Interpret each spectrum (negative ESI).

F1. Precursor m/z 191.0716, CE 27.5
191.0720 (17, C11H11O3- (precursor)), 173.0610 (14, C11H9O2- (H2O lost)), 163.0767 (21, C10H11O2- (CO lost)), 163.0037 (15), 161.0607 (19, C10H9O2- (CH2O lost)), 147.0455 (13, C9H7O2- (C2H4O lost)), 145.0661 (24, C10H9O- (CH2O2 lost)), 143.0507 (12, C10H7O- (CH4O2 lost)), 133.0661 (13, C9H9O- (C2H2O2 lost)), 132.0580 (9), 130.0429 (8), 129.0200 (7), 119.0502 (7, C8H7O- (C3H4O2 lost)), 111.0089 (100, C5H3O3- (C6H8 lost)), 93.0347 (43, C6H5O- (C5H6O2 lost)), 87.0089 (47, C3H3O3- (C8H8 lost)), 85.0296 (51, C4H5O2- (C7H6O lost)), 71.0138 (6, C3H3O2- (C8H8O lost)), 69.0345 (6, C4H5O- (C7H6O2 lost)), 59.0138 (6, C2H3O2- (C9H8O lost)), 58.0059 (8), 57.0345 (9, C3H5O- (C8H6O2 lost))
The ion is C11H11O3-. Confidence 0.99.

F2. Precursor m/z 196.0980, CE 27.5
196.0980 (8, C10H14NO3- (precursor)), 111.0647 (2), 110.0613 (100, C6H8NO- (C4H6O2 lost)), 96.0456 (36, C5H6NO- (C5H8O2 lost)), 80.0506 (89, C5H6N- (C5H8O3 lost)), 78.0349 (4, C5H4N- (C5H10O3 lost))
Likely formula C10H15NO3 ([M-H]-, ion C10H14NO3-). Confidence 0.97.

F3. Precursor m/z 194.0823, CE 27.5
194.0821 (7, C10H12NO3- (precursor)), 150.0926 (6, C9H12NO- (CO2 lost)), 139.0277 (17, C6H5NO3-•), 107.0378 (100, C6H5NO-•)
Likely formula C10H13NO3 ([M-H]-, ion C10H12NO3-). Confidence 0.98.

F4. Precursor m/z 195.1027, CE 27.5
195.1028 (36, C11H15O3- (precursor)), 177.0920 (4), 152.1165 (4), 151.1130 (100, C10H15O- (CO2 lost)), 149.0970 (5, C10H13O- (CH2O2 lost)), 135.0818 (52, C9H11O- (C2H4O2 lost)), 123.0817 (2), 96.0537 (3), 95.0503 (72, C6H7O- (C5H8O2 lost)), 81.0346 (2), 80.0268 (5), 71.0138 (2), 69.0176 (3), 69.0133 (5), 59.0138 (8, C2H3O2- (C9H12O lost))
The ion is C11H15O3-. Confidence 1.00.

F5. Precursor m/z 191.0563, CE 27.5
191.0562 (100, C7H11O6- (precursor)), 173.0457 (2, C7H9O5- (H2O lost)), 171.0299 (1), 129.0197 (2), 127.0402 (5, C6H7O3- (CH2O2 + H2O lost)), 111.0453 (2, C6H7O2- (CH4O4 lost)), 111.0089 (10), 109.0296 (2, C6H5O2- (CH6O4 lost)), 99.0452 (1, C5H7O2- (C2H4O4 lost)), 99.0088 (1), 93.0347 (8, C6H5O- (CH6O5 lost)), 87.0088 (9, C3H3O3- (C4H8O3 lost)), 86.0331 (1), 85.0296 (28, C4H5O2- (C3H6O4 lost)), 83.0503 (1, C5H7O- (C2H4O5 lost)), 81.0346 (1, C5H5O- (C2H6O5 lost)), 73.0294 (1, C3H5O2- (C4H6O4 lost)), 71.0139 (4, C3H3O2- (C4H8O4 lost)), 69.0345 (1, C4H5O- (C3H6O5 lost)), 67.0189 (2, C4H3O- (C3H8O5 lost)), 59.0138 (3, C2H3O2- acetate or sugar cross-ring ion), 57.0344 (2, C3H5O- (C4H6O5 lost))
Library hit: Quinic acid; C7H12O6; [M-H]-; O=C(O)C1(O)CC(O)C(O)C(O)C1. Class: Organic oxygen compounds > Organooxygen compounds. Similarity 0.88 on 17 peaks.

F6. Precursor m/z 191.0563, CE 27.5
191.0562 (100, C7H11O6- (precursor)), 176.0113 (2), 173.0457 (2, C7H9O5- (H2O lost)), 171.0297 (1), 129.0194 (1), 127.0403 (5, C6H7O3- (CH2O2 + H2O lost)), 111.0453 (3, C6H7O2- (CH4O4 lost)), 111.0089 (21), 109.0294 (2, C6H5O2- (CH6O4 lost)), 99.0453 (1, C5H7O2- (C2H4O4 lost)), 93.0346 (10, C6H5O- (CH6O5 lost)), 87.0088 (16, C3H3O3- (C4H8O3 lost)), 85.0296 (33, C4H5O2- (C3H6O4 lost)), 83.0505 (1, C5H7O- (C2H4O5 lost)), 81.0347 (2, C5H5O- (C2H6O5 lost)), 73.0295 (1, C3H5O2- (C4H6O4 lost)), 71.0503 (1), 71.0139 (2, C3H3O2- (C4H8O4 lost)), 69.0347 (1, C4H5O- (C3H6O5 lost)), 67.0189 (2, C4H3O- (C3H8O5 lost)), 59.0138 (4, C2H3O2- (C5H8O4 lost)), 57.0345 (3, C3H5O- (C4H6O5 lost))
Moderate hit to Quinic acid, O=C(O)C1(O)CC(O)C(O)C(O)C1; C7H12O6 as [M-H]-. The formula is firmer than the structure. (Organic oxygen compounds / Organooxygen compounds). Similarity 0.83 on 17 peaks.

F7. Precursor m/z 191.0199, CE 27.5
191.0201 (11, C6H7O7- (precursor)), 129.0195 (7, C5H5O4- (CH2O3 lost)), 127.0404 (2), 112.0123 (3), 111.0090 (100, C5H3O3- (CH4O4 lost)), 93.0348 (4), 87.0089 (49, C3H3O3- (C3H4O4 lost)), 85.0296 (40, C4H5O2- (C2H2O5 lost)), 67.0189 (4), 57.0346 (7, C3H5O- (C3H2O6 lost))
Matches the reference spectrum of Citric acid. Formula C6H8O7, ion [M-H]-, structure O=C(O)CC(O)(CC(=O)O)C(=O)O. Class: Organic acids and derivatives > Carboxylic acids and derivatives. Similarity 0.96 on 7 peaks.

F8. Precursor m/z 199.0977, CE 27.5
199.0978 (100, C10H15O4- (precursor)), 181.0875 (15, C10H13O3- (H2O lost)), 171.1024 (4), 155.1081 (18, C9H15O2- (CO2 lost)), 154.9550 (3), 153.0925 (2), 138.1010 (2), 137.0974 (65, C9H13O- (CH2O3 lost)), 135.0819 (3, C9H11O- (CH2O2 + H2O lost)), 127.9314 (6), 125.0976 (1, C8H13O- (C2H2O3 lost)), 109.0659 (2, C7H9O- (C3H6O3 lost)), 83.0502 (9, C5H7O- (C5H8O3 lost)), 73.0295 (2), 72.9931 (4), 59.0137 (3), 57.0345 (12, C3H5O- (C7H10O3 lost))
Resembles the [M-H]- spectrum of Undecanedioic acid (O=C(O)CCCCCCCCCC(=O)O, m/z 215.1289); the precursor differs by -CH4. Ion C10H15O4-, neutral C10H16O4. The formula is firmer than the structure. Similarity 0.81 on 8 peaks.

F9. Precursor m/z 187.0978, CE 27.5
187.0977 (39, C9H15O4- (precursor)), 169.0873 (2, C9H13O3- (H2O lost)), 143.1079 (3, C8H15O2- (CO2 lost)), 126.1008 (4), 125.0974 (100, C8H13O- (CH2O3 lost)), 123.0818 (6, C8H11O- (CH2O2 + H2O lost)), 97.0660 (13, C6H9O- (C3H6O3 lost)), 57.0345 (4, C3H5O- (C6H10O3 lost))
Level 2: Azelaic acid | C9H16O4 | [M-H]- | O=C(O)CCCCCCCC(=O)O In shorthand, FA 9:1;O2. Class: Fatty Acyls. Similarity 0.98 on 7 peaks.

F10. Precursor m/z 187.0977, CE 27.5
159.0451 (7), 158.0376 (3), 146.0908 (2), 145.0872 (100, C7H13O3- (C2H2O lost)), 131.0505 (2), 127.0766 (17, C7H11O2- (C2H4O2 lost)), 125.0973 (5, C8H13O- (CH2O3 lost)), 99.0816 (36, C6H11O- (C3H4O3 lost)), 68.9852 (10), 59.0138 (99, C2H3O2- (C7H12O2 lost))
The ion is C9H15O4-. Confidence 1.00.

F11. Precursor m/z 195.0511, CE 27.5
195.0511 (58, C6H11O7- (precursor)), 177.0408 (5, C6H9O6- (H2O lost)), 159.0301 (6, C6H7O5- (2 H2O lost)), 129.0196 (40, C5H5O4- (CH6O3 lost)), 105.0195 (3), 101.0243 (2), 99.0089 (14, C4H3O3- (C2H8O4 lost)), 89.0246 (5, C3H5O3- (C3H6O4 lost)), 87.0088 (17, C3H3O3- (C3H8O4 lost)), 85.0295 (6, C4H5O2- (C2H6O5 lost)), 75.0088 (100, C2H3O3- (C4H8O4 lost)), 72.9932 (8, C2HO3- (C4H10O4 lost)), 71.0139 (11, C3H3O2- (C3H8O5 lost)), 59.0138 (18, C2H3O2- (C4H8O5 lost)), 57.0346 (4, C3H5O- (C3H6O6 lost))
Level 3: C6H12O7 | [M-H]- | Gluconic acid or isomer | O=C(O)C(O)C(O)C(O)C(O)CO Regioisomers cannot be ruled out by MS2. Class: Organooxygen compounds. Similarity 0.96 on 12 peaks.

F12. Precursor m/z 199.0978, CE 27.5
199.0977 (100, C10H15O4- (precursor)), 181.0874 (15, C10H13O3- (H2O lost)), 163.0767 (22, C10H11O2- (2 H2O lost)), 155.1079 (3, C9H15O2- (CO2 lost)), 154.9551 (4), 153.0925 (6, C9H13O2- (CH2O2 lost)), 137.0975 (4, C9H13O- (CH2O3 lost)), 135.0818 (39, C9H11O- (CH2O2 + H2O lost)), 133.0659 (3, C9H9O- (CH6O3 lost)), 127.9315 (8), 119.0867 (21, C9H11- (CH4O4 lost)), 119.0502 (4, C8H7O- (C2H8O3 lost)), 117.0707 (5, C9H9- (CH6O4 lost)), 109.0660 (14, C7H9O- (C3H6O3 lost)), 107.0869 (4, C8H11- (C2H4O4 lost)), 106.0425 (4, C7H6O-•), 95.0502 (3, C6H7O- (C4H8O3 lost)), 93.0712 (7, C7H9- (C3H6O4 lost)), 83.0503 (4, C5H7O- (C5H8O3 lost)), 72.9931 (32, C2HO3- (C8H14O lost)), 59.0137 (2, C2H3O2- (C8H12O2 lost)), 57.0345 (21, C3H5O- (C7H10O3 lost))
The ion is C10H15O4-. Confidence 0.99.

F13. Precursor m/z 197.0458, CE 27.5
197.0459 (9, C9H9O5- (precursor)), 183.0167 (7), 182.0222 (16, C8H6O5-•), 179.0716 (3), 167.9936 (7), 166.9988 (7), 162.8391 (3), 153.0559 (31, C8H9O3- (CO2 lost)), 142.0663 (7), 138.0323 (3), 135.0455 (3), 123.0090 (12), 121.0302 (3), 110.0692 (4), 109.0660 (100, C7H9O- (C2O4 lost)), 107.0503 (17, C7H7O- (C2H2O4 lost)), 97.0295 (8, C5H5O2- (C4H4O3 lost)), 95.0140 (4), 93.0347 (3), 91.0555 (3), 81.0347 (17, C5H5O- (C4H4O4 lost)), 80.0269 (48, C5H4O-•)
The ion is C9H9O5-. Confidence 1.00.

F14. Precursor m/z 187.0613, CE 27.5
187.0614 (11, C8H11O5- (precursor)), 169.0508 (8, C8H9O4- (H2O lost)), 127.0403 (11, C6H7O3- (C2H4O2 lost)), 126.0646 (3), 125.0609 (88, C7H9O2- (CH2O3 lost)), 83.0503 (100, C5H7O- (C3H4O4 lost)), 81.0346 (2), 59.0138 (17, C2H3O2- (C6H8O3 lost))
The ion is C8H11O5-. Confidence 1.00.

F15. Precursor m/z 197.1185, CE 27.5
197.1184 (100, C11H17O3- (precursor)), 183.0173 (2), 182.0225 (3), 179.1083 (2, C11H15O2- (H2O lost)), 167.9937 (2), 166.9983 (1), 153.1288 (3, C10H17O- (CO2 lost)), 153.0557 (1, C8H9O3- (C3H8 lost)), 151.1130 (1, C10H15O- (CH2O2 lost)), 125.0974 (2, C8H13O- (C3H4O2 lost)), 123.0817 (1, C8H11O- (C3H6O2 lost)), 123.0091 (2), 97.0661 (1, C6H9O- (C5H8O2 lost)), 95.0141 (1, C5H3O2- (C6H14O lost)), 80.0266 (1, C5H4O-•), 71.0502 (4, C4H7O- (C7H10O2 lost)), 69.0346 (2, C4H5O- (C7H12O2 lost)), 57.0344 (1, C3H5O- (C8H12O2 lost)), 55.0187 (1, C3H3O- (C8H14O2 lost))
The ion is C11H17O3-. Confidence 1.00.

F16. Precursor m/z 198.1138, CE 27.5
198.1137 (85, C10H16NO3- (precursor)), 183.0172 (18), 170.1189 (11, C9H16NO2- (CO lost)), 167.9940 (19), 154.1238 (8, C9H16NO- (CO2 lost)), 142.1242 (9, C8H16NO- (C2O2 lost)), 128.1076 (5, C7H14NO- (C3H2O2 lost)), 127.9316 (2), 107.0379 (3), 86.0331 (2), 85.0296 (100, C4H5O2- (C6H11NO lost)), 72.9931 (3)
Likely formula C10H17NO3 ([M-H]-, ion C10H16NO3-). Confidence 0.94.

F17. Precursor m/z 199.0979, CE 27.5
199.0978 (66, C10H15O4- (precursor)), 184.0213 (3), 181.0872 (12, C10H13O3- (H2O lost)), 167.0718 (2), 156.1113 (5), 155.1079 (100, C9H15O2- (CO2 lost)), 154.9553 (16), 137.0974 (37, C9H13O- (CH2O3 lost)), 135.0818 (3), 127.9316 (25), 109.0661 (4, C7H9O- (C3H6O3 lost)), 99.0088 (3), 83.0503 (22, C5H7O- (C5H8O3 lost)), 81.0347 (3), 71.0140 (2), 69.0346 (2), 59.0139 (9, C2H3O2- (C8H12O2 lost)), 57.0344 (3)
The ion is C10H15O4-. Confidence 1.00.

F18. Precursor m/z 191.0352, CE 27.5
191.0353 (8, C10H7O4- (precursor)), 147.0453 (5, C9H7O2- (CO2 lost)), 122.0331 (3), 121.0297 (100, C7H5O2- (C3H2O2 lost)), 111.0089 (11, C5H3O3- (C5H4O lost)), 87.0089 (6, C3H3O3- (C7H4O lost)), 85.0296 (4)
Likely formula C10H8O4 ([M-H]-, ion C10H7O4-). Confidence 0.96.

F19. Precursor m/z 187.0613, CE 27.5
187.0613 (11, C8H11O5- (precursor)), 169.0507 (6, C8H9O4- (H2O lost)), 127.0402 (12, C6H7O3- (C2H4O2 lost)), 126.0643 (2), 125.0609 (79, C7H9O2- (CH2O3 lost)), 84.0537 (3), 83.0503 (100, C5H7O- (C3H4O4 lost)), 81.0346 (2), 59.0138 (18, C2H3O2- (C6H8O3 lost))
The ion is C8H11O5-. Confidence 1.00.

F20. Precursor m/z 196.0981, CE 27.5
196.0980 (8, C10H14NO3- (precursor)), 111.0647 (2), 110.0613 (100, C6H8NO- (C4H6O2 lost)), 110.0252 (2), 96.0456 (36, C5H6NO- (C5H8O2 lost)), 80.0507 (93, C5H6N- (C5H8O3 lost)), 78.0350 (5, C5H4N- (C5H10O3 lost))
Likely formula C10H15NO3 ([M-H]-, ion C10H14NO3-). Confidence 0.97.

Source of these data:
Organism listed for the study: Lygodium japonicum
MS platform: Q Exactive
Project: Reference metabolome of Lygodium japonicum, several tissues, redundant spectra removed
